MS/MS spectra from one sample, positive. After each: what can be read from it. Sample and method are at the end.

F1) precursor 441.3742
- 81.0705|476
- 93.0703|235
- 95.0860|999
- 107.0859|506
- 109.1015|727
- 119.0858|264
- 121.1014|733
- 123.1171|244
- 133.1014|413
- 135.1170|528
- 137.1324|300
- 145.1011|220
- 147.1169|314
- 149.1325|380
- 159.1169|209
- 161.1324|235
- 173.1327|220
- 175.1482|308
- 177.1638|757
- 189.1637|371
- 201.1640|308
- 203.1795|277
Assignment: Level 2: 22-Hydoxy-2-hopen-1-one | C30H48O2 | [M+H]+ | CC(C)(O)C1CCC2(C)C1CCC1(C)C2CCC2C3(C)C(=O)C=CC(C)(C)C3CCC21C Alternative with the same formula: Soyaspongenol C (CC1(C)C=CC2(C)CCC3(C)C(=CCC4C5(C)CCC(O)C(C)(CO)C5CCC43C)C2C1). Eluted at 445 s.
Fragment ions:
- 81.0705 C6H9+
- 93.0703 C7H9+
- 95.0860 C7H11+
- 107.0859 C8H11+
- 109.1015 C8H13+
- 119.0858 C9H11+
- 137.1324 C10H17+
- 175.1482 C13H19+
- 177.1638 C13H21+
- 189.1637 C14H21+
- 201.1640 C15H21+
- 203.1795 C15H23+

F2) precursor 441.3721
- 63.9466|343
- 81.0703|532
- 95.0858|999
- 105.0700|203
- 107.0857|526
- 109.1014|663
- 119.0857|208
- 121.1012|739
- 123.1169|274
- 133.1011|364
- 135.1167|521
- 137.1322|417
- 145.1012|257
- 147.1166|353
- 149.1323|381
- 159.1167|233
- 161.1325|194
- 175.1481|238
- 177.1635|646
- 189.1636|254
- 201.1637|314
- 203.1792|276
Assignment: Putatively 22-Hydoxy-2-hopen-1-one (C30H48O2, [M+H]+): CC(C)(O)C1CCC2(C)C1CCC1(C)C2CCC2C3(C)C(=O)C=CC(C)(C)C3CCC21C. Eluted at 448 s.
Fragment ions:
- 81.0703 C6H9+
- 95.0858 C7H11+
- 105.0700 C8H9+
- 107.0857 C8H11+
- 109.1014 C8H13+
- 119.0857 C9H11+
- 137.1322 C10H17+
- 175.1481 C13H19+
- 177.1635 C13H21+
- 189.1636 C14H21+
- 201.1637 C15H21+
- 203.1792 C15H23+

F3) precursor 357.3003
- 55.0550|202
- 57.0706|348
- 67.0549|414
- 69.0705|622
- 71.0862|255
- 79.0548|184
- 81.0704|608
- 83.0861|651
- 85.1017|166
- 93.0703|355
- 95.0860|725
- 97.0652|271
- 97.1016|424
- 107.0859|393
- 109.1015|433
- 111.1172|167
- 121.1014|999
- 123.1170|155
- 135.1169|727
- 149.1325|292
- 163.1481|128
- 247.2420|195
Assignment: C21H40O4, seen as [M+H]+: MG 18:1. Eluted at 451 s.
Fragment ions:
- 55.0550 C4H7+
- 57.0706 C4H9+
- 67.0549 C5H7+
- 69.0705 C5H9+
- 71.0862 C5H11+
- 79.0548 C6H7+
- 81.0704 C6H9+
- 83.0861 C6H11+
- 85.1017 C6H13+
- 93.0703 C7H9+
- 95.0860 C7H11+
- 97.0652 C6H9O+
- 97.1016 C7H13+
- 107.0859 C8H11+
- 109.1015 C8H13+
- 111.1172 C8H15+
- 163.1481 C12H19+
- 247.2420 C18H31+

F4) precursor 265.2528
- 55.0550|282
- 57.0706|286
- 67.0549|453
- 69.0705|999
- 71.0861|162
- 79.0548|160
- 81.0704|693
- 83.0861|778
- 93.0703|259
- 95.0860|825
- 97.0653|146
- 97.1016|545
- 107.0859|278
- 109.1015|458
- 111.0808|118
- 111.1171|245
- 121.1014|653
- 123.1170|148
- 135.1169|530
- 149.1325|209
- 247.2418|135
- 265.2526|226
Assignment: FA 18:1, C18H34O2, [M+H-H2O]+ (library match). Eluted at 451 s.
Fragment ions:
- 55.0550 C4H7+
- 57.0706 C4H9+
- 67.0549 C5H7+
- 69.0705 C5H9+
- 71.0861 C5H11+
- 79.0548 C6H7+
- 81.0704 C6H9+
- 83.0861 C6H11+
- 93.0703 C7H9+
- 95.0860 C7H11+
- 97.0653 C6H9O+
- 97.1016 C7H13+
- 107.0859 C8H11+
- 109.1015 C8H13+
- 111.0808 C7H11O+
- 111.1171 C8H15+
- 247.2418 C18H31+
- 265.2526 C18H33O+ precursor

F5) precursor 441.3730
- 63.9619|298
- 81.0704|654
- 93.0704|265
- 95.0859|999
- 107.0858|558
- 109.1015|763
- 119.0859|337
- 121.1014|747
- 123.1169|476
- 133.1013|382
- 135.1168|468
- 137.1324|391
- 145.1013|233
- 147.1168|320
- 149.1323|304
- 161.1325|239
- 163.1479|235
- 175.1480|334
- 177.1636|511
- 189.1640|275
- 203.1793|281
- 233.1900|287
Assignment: C30H48O2, [M+H]+: 22-Hydoxy-2-hopen-1-one or an isomer (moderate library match). C1=CC(=O)C2(C)C(CCC3(C)C2CCC2C4(C)CCC(C(C)(C)O)C4CCC23C)C1(C)C. Eluted at 452 s.
Fragment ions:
- 81.0704 C6H9+
- 93.0704 C7H9+
- 95.0859 C7H11+
- 107.0858 C8H11+
- 109.1015 C8H13+
- 119.0859 C9H11+
- 137.1324 C10H17+
- 163.1479 C12H19+
- 175.1480 C13H19+
- 177.1636 C13H21+
- 189.1640 C14H21+
- 203.1793 C15H23+
- 233.1900 C16H25O+

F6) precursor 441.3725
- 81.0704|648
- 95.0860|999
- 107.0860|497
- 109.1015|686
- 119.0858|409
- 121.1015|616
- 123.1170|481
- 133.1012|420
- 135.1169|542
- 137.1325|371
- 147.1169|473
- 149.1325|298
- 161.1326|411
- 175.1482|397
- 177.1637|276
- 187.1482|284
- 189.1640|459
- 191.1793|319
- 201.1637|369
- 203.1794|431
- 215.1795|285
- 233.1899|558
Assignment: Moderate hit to 22-Hydoxy-2-hopen-1-one, CC(C)(O)C1CCC2(C)C1CCC1(C)C2CCC2C3(C)C(=O)C=CC(C)(C)C3CCC21C; C30H48O2 as [M+H]+. The formula is firmer than the structure. Alternative with the same formula: Soyaspongenol C (CC1(C)C=CC2(C)CCC3(C)C(=CCC4C5(C)CCC(O)C(C)(CO)C5CCC43C)C2C1). Eluted at 458 s.
Fragment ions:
- 81.0704 C6H9+
- 95.0860 C7H11+
- 107.0860 C8H11+
- 109.1015 C8H13+
- 119.0858 C9H11+
- 137.1325 C10H17+
- 175.1482 C13H19+
- 177.1637 C13H21+
- 187.1482 C14H19+
- 189.1640 C14H21+
- 191.1793 C14H23+
- 201.1637 C15H21+
- 203.1794 C15H23+
- 215.1795 C16H23+
- 233.1899 C16H25O+

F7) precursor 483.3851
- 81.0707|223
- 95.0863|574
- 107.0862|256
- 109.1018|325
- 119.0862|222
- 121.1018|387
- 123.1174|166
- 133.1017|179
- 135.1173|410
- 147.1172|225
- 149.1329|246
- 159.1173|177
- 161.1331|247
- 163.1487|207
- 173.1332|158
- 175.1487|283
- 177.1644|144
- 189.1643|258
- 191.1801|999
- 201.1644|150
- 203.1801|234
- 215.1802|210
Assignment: Best formula C32H50O3 as [M+H]+; not identified further. Eluted at 460 s.
Fragment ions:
- 81.0707 C6H9+
- 95.0863 C7H11+
- 107.0862 C8H11+
- 109.1018 C8H13+
- 119.0862 C9H11+
- 163.1487 C12H19+
- 175.1487 C13H19+
- 177.1644 C13H21+
- 189.1643 C14H21+
- 191.1801 C14H23+
- 201.1644 C15H21+
- 203.1801 C15H23+
- 215.1802 C16H23+

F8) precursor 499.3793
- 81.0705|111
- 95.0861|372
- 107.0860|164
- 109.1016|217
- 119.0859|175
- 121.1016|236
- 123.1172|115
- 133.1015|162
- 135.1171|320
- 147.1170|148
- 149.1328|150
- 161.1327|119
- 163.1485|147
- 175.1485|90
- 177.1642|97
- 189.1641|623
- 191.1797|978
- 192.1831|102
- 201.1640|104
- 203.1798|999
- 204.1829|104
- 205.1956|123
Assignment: C32H50O4, seen as [M+H]+. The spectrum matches Ursolic acid 3-acetate, CC(=O)OC1CCC2(C)C(CCC3(C)C2CC=C2C4C(C)C(C)CCC4(C(=O)O)CCC23C)C1(C)C (MSI level 2). The spectrum does not separate it from Oleanolic acid 3-acetate (CC(=O)OC1CCC2(C)C(CCC3(C)C2CC=C2C4CC(C)(C)CCC4(C(=O)O)CCC23C)C1(C)C). Eluted at 461 s.
Fragment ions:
- 81.0705 C6H9+
- 95.0861 C7H11+
- 107.0860 C8H11+
- 109.1016 C8H13+
- 119.0859 C9H11+
- 163.1485 C12H19+
- 175.1485 C13H19+
- 177.1642 C13H21+
- 189.1641 C14H21+
- 191.1797 C14H23+
- 201.1640 C15H21+
- 203.1798 C15H23+
- 205.1956 C15H25+

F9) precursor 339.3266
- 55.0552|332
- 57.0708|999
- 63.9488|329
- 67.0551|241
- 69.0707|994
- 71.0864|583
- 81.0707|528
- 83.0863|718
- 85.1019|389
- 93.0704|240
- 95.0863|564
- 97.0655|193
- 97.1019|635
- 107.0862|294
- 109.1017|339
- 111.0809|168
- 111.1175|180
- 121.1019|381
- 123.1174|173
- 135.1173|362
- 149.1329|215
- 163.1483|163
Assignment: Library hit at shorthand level: FA 22:1 | C22H42O2 | [M+H]+. Eluted at 462 s.
Fragment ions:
- 55.0552 C4H7+
- 57.0708 C4H9+
- 67.0551 C5H7+
- 69.0707 C5H9+
- 71.0864 C5H11+
- 81.0707 C6H9+
- 83.0863 C6H11+
- 85.1019 C6H13+
- 93.0704 C7H9+
- 95.0863 C7H11+
- 97.0655 C6H9O+
- 97.1019 C7H13+
- 107.0862 C8H11+
- 109.1017 C8H13+
- 111.0809 C7H11O+
- 111.1175 C8H15+
- 163.1483 C12H19+

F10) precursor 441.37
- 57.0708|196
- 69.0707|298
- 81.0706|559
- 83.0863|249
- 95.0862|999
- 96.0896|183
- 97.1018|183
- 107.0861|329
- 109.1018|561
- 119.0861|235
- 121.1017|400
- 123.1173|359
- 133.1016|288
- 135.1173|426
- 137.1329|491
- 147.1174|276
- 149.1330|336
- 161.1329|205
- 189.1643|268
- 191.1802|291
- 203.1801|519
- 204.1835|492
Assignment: [M+H]+ of C30H48O2. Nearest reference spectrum 22-Hydoxy-2-hopen-1-one, CC(C)(O)C1CCC2(C)C1CCC1(C)C2CCC2C3(C)C(=O)C=CC(C)(C)C3CCC21C; the fit is partial, so an isomer is as likely. Eluted at 471 s.
Fragment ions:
- 69.0707 C5H9+
- 81.0706 C6H9+
- 83.0863 C6H11+
- 95.0862 C7H11+
- 107.0861 C8H11+
- 109.1018 C8H13+
- 119.0861 C9H11+
- 137.1329 C10H17+
- 189.1643 C14H21+
- 191.1802 C14H23+
- 203.1801 C15H23+

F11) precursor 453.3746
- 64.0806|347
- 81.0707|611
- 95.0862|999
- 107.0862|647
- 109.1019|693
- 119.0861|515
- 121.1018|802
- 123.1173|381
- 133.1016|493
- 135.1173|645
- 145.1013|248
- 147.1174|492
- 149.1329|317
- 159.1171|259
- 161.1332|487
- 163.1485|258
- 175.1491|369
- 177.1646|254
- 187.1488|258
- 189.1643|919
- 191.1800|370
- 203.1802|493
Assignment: Katonic acid methyl ester, C31H50O3, [M+H-H2O]+, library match (level 2). SMILES COC(=O)C1(C)CCC2(C)CCC3(C)C(=CCC4C5(C)CCC(O)C(C)(C)C5CCC43C)C2C1. Eluted at 471 s.
Fragment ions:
- 81.0707 C6H9+
- 95.0862 C7H11+
- 107.0862 C8H11+
- 109.1019 C8H13+
- 119.0861 C9H11+
- 163.1485 C12H19+
- 175.1491 C13H19+
- 177.1646 C13H21+
- 187.1488 C14H19+
- 189.1643 C14H21+
- 191.1800 C14H23+
- 203.1802 C15H23+

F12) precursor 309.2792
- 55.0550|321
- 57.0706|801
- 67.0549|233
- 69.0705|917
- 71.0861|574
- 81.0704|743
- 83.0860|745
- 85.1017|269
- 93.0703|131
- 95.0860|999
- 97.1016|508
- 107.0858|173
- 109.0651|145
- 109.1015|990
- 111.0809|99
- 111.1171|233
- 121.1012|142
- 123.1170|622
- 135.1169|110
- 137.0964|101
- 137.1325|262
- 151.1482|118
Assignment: [M+H]+ of C20H36O2. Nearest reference: FA 20:2; the fit is partial. Eluted at 476 s.
Fragment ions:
- 67.0549 C5H7+
- 81.0704 C6H9+
- 83.0860 C6H11+
- 85.1017 C6H13+
- 93.0703 C7H9+
- 95.0860 C7H11+
- 97.1016 C7H13+
- 107.0858 C8H11+
- 109.0651 C7H9O+
- 109.1015 C8H13+
- 111.0809 C7H11O+
- 111.1171 C8H15+
- 137.0964 C9H13O+
- 137.1325 C10H17+
- 151.1482 C11H19+

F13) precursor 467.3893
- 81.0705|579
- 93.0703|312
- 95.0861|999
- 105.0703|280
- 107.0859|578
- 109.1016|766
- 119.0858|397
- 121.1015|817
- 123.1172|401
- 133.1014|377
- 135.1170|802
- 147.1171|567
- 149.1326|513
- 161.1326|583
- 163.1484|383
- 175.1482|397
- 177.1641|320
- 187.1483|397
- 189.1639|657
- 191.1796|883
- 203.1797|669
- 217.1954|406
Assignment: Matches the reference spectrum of 4,5,9,9,13,20,20-heptamethyl-24-oxahexacyclo[17.3.2.0<1,18>.0<4,17>.0<5,14>.0< 8,13>]tetracos-10-yl acetate. Formula C32H52O3, ion [M+H-H2O]+, structure CC(=O)OC1CCC2(C)C(CCC3(C)C2CCC2C4C5OCC4(CCC5(C)C)CCC23C)C1(C)C. Eluted at 478 s.
Fragment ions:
- 81.0705 C6H9+
- 93.0703 C7H9+
- 95.0861 C7H11+
- 105.0703 C8H9+
- 107.0859 C8H11+
- 109.1016 C8H13+
- 119.0858 C9H11+
- 163.1484 C12H19+
- 175.1482 C13H19+
- 177.1641 C13H21+
- 187.1483 C14H19+
- 189.1639 C14H21+
- 191.1796 C14H23+
- 203.1797 C15H23+
- 217.1954 C16H25+

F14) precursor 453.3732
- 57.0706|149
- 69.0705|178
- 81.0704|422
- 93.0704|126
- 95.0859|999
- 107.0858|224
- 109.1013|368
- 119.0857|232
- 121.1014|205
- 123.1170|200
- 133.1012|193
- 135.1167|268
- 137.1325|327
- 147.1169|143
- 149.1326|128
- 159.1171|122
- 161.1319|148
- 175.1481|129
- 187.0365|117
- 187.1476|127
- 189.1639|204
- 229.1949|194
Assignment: [M+H-H2O]+, C31H50O3, COC(=O)C1(C)CCC2(C)CCC3(C)C(=CCC4C5(C)CCC(O)C(C)(C)C5CCC43C)C2C1, Katonic acid methyl ester [level 2]. Eluted at 488 s.
Fragment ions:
- 57.0706 C4H9+
- 69.0705 C5H9+
- 81.0704 C6H9+
- 93.0704 C7H9+
- 95.0859 C7H11+
- 107.0858 C8H11+
- 109.1013 C8H13+
- 119.0857 C9H11+
- 137.1325 C10H17+
- 175.1481 C13H19+
- 187.1476 C14H19+
- 189.1639 C14H21+

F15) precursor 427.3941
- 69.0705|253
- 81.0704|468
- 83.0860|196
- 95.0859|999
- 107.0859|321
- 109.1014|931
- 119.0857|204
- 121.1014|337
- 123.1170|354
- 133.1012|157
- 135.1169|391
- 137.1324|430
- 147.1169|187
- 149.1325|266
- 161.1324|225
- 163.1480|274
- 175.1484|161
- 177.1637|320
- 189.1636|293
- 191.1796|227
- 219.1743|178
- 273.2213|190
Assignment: Tentative: lanosterol (C30H50O, [M+H]+), CC(C)=CCCC(C)C1CCC2(C)C3=C(CCC12C)C1(C)CCC(O)C(C)(C)C1CC3, or a close isomer. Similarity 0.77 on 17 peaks. Eluted at 488 s.
Fragment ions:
- 69.0705 C5H9+
- 81.0704 C6H9+
- 95.0859 C7H11+
- 107.0859 C8H11+
- 109.1014 C8H13+
- 137.1324 C10H17+
- 191.1796 C14H23+

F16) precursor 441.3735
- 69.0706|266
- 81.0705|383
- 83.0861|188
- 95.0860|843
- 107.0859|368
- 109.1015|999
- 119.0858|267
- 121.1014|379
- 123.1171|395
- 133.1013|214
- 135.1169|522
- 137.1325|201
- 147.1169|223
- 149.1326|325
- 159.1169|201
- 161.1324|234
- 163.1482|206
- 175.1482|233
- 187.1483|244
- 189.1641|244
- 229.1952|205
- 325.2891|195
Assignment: Level 3: C30H48O2 | [M+H]+ | 22-Hydoxy-2-hopen-1-one or isomer | CC(C)(O)C1CCC2(C)C1CCC1(C)C2CCC2C3(C)C(=O)C=CC(C)(C)C3CCC21C. Eluted at 490 s.
Fragment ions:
- 69.0706 C5H9+
- 81.0705 C6H9+
- 83.0861 C6H11+
- 95.0860 C7H11+
- 107.0859 C8H11+
- 109.1015 C8H13+
- 119.0858 C9H11+
- 137.1325 C10H17+
- 163.1482 C12H19+
- 175.1482 C13H19+
- 187.1483 C14H19+
- 189.1641 C14H21+

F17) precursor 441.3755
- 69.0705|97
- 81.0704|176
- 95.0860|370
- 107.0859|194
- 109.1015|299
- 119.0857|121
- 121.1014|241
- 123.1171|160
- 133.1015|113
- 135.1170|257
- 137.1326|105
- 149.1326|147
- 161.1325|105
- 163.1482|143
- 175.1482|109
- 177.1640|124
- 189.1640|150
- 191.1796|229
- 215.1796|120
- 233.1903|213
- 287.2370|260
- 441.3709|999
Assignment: Neutral formula C30H48O2 ([M+H]+); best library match 11-oxo-alpha-amyrin, SMILES CC1CCC2(C)CCC3(C)C(=CC(=O)C4C5(C)CCC(O)C(C)(C)C5CCC43C)C2C1C. Alternative with the same formula: 22-Hydoxy-2-hopen-1-one (CC(C)(O)C1CCC2(C)C1CCC1(C)C2CCC2C3(C)C(=O)C=CC(C)(C)C3CCC21C). Eluted at 494 s.
Fragment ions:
- 69.0705 C5H9+
- 81.0704 C6H9+
- 95.0860 C7H11+
- 107.0859 C8H11+
- 109.1015 C8H13+
- 119.0857 C9H11+
- 137.1326 C10H17+
- 163.1482 C12H19+
- 175.1482 C13H19+
- 177.1640 C13H21+
- 189.1640 C14H21+
- 191.1796 C14H23+
- 215.1796 C16H23+
- 233.1903 C16H25O+
- 287.2370 C20H31O+
- 441.3709 C30H49O2+ precursor

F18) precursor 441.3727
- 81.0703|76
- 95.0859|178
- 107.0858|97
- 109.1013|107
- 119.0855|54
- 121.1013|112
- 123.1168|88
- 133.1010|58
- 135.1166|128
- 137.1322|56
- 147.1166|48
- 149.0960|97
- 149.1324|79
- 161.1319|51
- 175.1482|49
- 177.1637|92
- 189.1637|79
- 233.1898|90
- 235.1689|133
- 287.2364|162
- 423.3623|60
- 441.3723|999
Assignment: Putatively 11-oxo-alpha-amyrin (C30H48O2, [M+H]+): CC1CCC2(C)CCC3(C)C(=CC(=O)C4C5(C)CCC(O)C(C)(C)C5CCC43C)C2C1C. Eluted at 498 s.
Fragment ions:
- 81.0703 C6H9+
- 95.0859 C7H11+
- 107.0858 C8H11+
- 109.1013 C8H13+
- 119.0855 C9H11+
- 137.1322 C10H17+
- 149.0960 C10H13O+
- 175.1482 C13H19+
- 177.1637 C13H21+
- 189.1637 C14H21+
- 233.1898 C16H25O+
- 235.1689 C15H23O2+
- 287.2364 C20H31O+
- 423.3623 C30H47O+
- 441.3723 C30H49O2+ precursor

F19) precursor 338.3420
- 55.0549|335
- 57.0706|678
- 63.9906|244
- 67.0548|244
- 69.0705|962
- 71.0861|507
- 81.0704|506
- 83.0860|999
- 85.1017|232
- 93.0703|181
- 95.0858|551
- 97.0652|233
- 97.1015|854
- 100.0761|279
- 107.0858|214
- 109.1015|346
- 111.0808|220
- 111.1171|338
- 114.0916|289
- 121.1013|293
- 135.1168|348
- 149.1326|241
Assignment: Lipid FA 22:1 amide (C22H43NO, [M+H]+), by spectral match. Eluted at 507 s.
Fragment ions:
- 55.0549 C4H7+
- 57.0706 C4H9+
- 67.0548 C5H7+
- 69.0705 C5H9+
- 71.0861 C5H11+
- 81.0704 C6H9+
- 83.0860 C6H11+
- 85.1017 C6H13+
- 93.0703 C7H9+
- 95.0858 C7H11+
- 97.0652 C6H9O+
- 97.1015 C7H13+
- 100.0761 C5H10NO+
- 107.0858 C8H11+
- 109.1015 C8H13+
- 111.0808 C7H11O+
- 111.1171 C8H15+
- 114.0916 C6H12NO+

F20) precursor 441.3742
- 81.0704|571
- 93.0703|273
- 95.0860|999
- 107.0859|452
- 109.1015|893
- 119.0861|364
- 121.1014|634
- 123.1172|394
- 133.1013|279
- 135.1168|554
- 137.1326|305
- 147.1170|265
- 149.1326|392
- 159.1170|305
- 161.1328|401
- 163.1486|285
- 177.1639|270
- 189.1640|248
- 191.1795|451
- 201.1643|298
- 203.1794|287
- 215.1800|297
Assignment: 22-Hydoxy-2-hopen-1-one, C30H48O2, [M+H]+, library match (level 2). SMILES CC(C)(O)C1CCC2(C)C1CCC1(C)C2CCC2C3(C)C(=O)C=CC(C)(C)C3CCC21C. Eluted at 509 s.
Fragment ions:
- 81.0704 C6H9+
- 93.0703 C7H9+
- 95.0860 C7H11+
- 107.0859 C8H11+
- 109.1015 C8H13+
- 119.0861 C9H11+
- 137.1326 C10H17+
- 163.1486 C12H19+
- 177.1639 C13H21+
- 189.1640 C14H21+
- 191.1795 C14H23+
- 201.1643 C15H21+
- 203.1794 C15H23+
- 215.1800 C16H23+

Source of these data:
Organism or sample type: Euphorbiaceae
Acquired on: Q-Exactive Plus
Study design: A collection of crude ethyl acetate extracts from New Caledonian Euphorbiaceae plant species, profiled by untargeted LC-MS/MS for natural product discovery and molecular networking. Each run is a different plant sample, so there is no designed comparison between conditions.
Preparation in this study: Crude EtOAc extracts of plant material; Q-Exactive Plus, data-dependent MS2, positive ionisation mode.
Extract: ethyl acetate
Method: Q-Exactive Plus, ddMS2, positive mode
Material: plant crude extract
Setting: New Caledonia
Project: New Caledonian Euphorbiaceae part1
Accession: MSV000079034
